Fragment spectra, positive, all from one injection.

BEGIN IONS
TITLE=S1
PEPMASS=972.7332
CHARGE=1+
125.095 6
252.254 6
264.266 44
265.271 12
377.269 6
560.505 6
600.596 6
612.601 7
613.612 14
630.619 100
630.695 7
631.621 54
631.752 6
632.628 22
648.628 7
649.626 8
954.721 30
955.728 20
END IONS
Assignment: Likely formula C54H101NO13 ([M+H]+, ion C54H102NO13+). Confidence 0.93. It comes off at 493 s.
Assigned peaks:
125.095 C8H13O+
377.269 C23H37O4+
560.505 C36H66NO3+
600.596 C37H78NO4+
613.612 C39H81O4+
630.619 C42H80NO2+
630.695 C44H88N+
648.628 C42H82NO3+
954.721 C54H100NO12+ (H2O lost)
955.728 C54H101NO12+•

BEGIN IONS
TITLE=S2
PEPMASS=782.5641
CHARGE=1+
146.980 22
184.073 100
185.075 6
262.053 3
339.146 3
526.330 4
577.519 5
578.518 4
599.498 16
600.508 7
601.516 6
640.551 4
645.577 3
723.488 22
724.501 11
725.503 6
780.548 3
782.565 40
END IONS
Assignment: Ion formula C42H82NNaO8P+; adduct and structure open. Likely class: Glycerophospholipids. Confidence 0.97. It comes off at 522 s.
Assigned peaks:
526.330 C26H50NNaO6P+
600.508 C33H72NNaO4P+
601.516 C37H70NaO4+
782.565 C42H82NNaO8P+ precursor

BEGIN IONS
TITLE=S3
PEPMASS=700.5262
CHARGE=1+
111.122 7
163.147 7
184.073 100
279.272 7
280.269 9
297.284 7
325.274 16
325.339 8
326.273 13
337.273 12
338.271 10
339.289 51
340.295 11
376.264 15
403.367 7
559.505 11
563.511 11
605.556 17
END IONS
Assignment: The ion is best explained as C39H75NO7P+. It comes off at 638 s.
Assigned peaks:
325.274 C20H37O3+
337.273 C21H37O3+
339.289 C21H39O3+
376.264 C26H34NO+

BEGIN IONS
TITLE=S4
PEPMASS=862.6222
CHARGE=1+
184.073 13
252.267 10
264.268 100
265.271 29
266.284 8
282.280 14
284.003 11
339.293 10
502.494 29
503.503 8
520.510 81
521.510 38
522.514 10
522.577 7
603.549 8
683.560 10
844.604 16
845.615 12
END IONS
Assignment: Tentative: Hex2Cer 18:1;O2/16:0 (C46H87NO13, [M+H]+). Double-bond positions are not determined. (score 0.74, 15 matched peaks). It comes off at 639 s.
Assigned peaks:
264.268 C18H34N+
266.284 C18H36N+
282.280 C18H36NO+
520.510 C34H66NO2+
683.560 C44H75O5+

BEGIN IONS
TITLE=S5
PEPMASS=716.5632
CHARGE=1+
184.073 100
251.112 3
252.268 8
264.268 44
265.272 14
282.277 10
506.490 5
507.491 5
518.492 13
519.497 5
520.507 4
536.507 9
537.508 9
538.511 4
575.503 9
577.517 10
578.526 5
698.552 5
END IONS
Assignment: ether phosphatidylcholine; PC O-32:2; C40H78NO7P; [M+H]+. It comes off at 655 s.
Assigned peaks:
264.268 C18H34N+
507.491 C37H63+
518.492 C34H64NO2+
575.503 C37H67O4+
578.526 C33H73NO4P+
698.552 C40H77NO6P+ (H2O lost)

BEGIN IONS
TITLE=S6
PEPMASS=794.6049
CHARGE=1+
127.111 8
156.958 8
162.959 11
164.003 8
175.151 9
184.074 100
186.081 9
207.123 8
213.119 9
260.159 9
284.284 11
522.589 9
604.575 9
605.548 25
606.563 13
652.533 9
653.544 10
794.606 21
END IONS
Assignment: ether phosphatidylcholine; PC O-38:5; C46H84NO7P; [M+H]+. It comes off at 681 s.
Assigned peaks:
127.111 C8H15O+
605.548 C39H73O4+
606.563 C42H72NO+
794.606 C46H85NO7P+ precursor

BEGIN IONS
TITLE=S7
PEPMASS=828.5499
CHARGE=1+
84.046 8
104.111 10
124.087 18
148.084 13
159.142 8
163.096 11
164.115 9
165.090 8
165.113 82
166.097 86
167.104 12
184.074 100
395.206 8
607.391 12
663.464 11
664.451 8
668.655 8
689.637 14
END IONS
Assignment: [M+H]+ of PC 40:9, C48H78NO8P (rule-based lipid annotation). It comes off at 694 s.
Assigned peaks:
163.096 C7H15O4+
165.113 C7H17O4+
607.391 C38H56O4P+
664.451 C41H63NO4P+

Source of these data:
Species: Homo sapiens sputum microbiota with fermented food microbes
Acquired on: maXis
Study design: Co-cultures of cystic fibrosis sputum samples with fermented food samples were grown in the WinCF system. Designs include fermented foods alone, sputum alone, sputum with food, and fermented foods at varying pH.
This injection: treatment: co-culture with fermented food FF5; material: cystic fibrosis sputum
Title: CF Sputum vs. Food
Keywords: sputum
MassIVE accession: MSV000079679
